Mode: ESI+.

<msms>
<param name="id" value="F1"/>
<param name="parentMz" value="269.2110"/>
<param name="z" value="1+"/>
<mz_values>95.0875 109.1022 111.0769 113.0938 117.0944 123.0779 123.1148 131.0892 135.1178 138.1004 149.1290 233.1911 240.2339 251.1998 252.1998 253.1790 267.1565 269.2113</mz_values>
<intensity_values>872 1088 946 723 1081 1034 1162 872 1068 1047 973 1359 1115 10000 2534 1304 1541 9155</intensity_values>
<ann>"" "C8H13+ loss of C8H16O3" "" "" "" "" "" "" "C10H15+ loss of C6H14O3" "" "" "C16H25O+ loss of 2 H2O" "" "C16H27O2+ loss of H2O" "" "C15H25O3+ loss of CH4" "" "precursor"</ann>
</msms>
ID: The ion is C16H29O3+. tR 288 s.

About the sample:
Acquired on: maXis
Run type: blank
Study: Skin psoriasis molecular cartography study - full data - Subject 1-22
Keywords: Skin, Psoriasis
Repository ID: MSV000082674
